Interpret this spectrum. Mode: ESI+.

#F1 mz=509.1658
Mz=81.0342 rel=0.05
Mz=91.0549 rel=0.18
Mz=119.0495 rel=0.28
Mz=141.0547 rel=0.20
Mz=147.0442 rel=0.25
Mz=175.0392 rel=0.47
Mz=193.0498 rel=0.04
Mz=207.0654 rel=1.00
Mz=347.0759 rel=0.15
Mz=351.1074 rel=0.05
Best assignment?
The ion is C24H29O12+. Collision energy 27.5.
Peak assignments: 81.0342 = C5H5O+ | 91.0549 = C7H7+ | 119.0495 = C8H7O+ | 141.0547 = C7H9O3+ | 147.0442 = C9H7O2+ | 175.0392 = C10H7O3+ | 193.0498 = C10H9O4+ | 207.0654 = C11H11O4+ | 347.0759 = C17H15O8+ | 351.1074 = C17H19O8+

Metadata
Organism listed for the study: Zanthoxylum armatum
Mass spectrometer: Q Exactive
Title: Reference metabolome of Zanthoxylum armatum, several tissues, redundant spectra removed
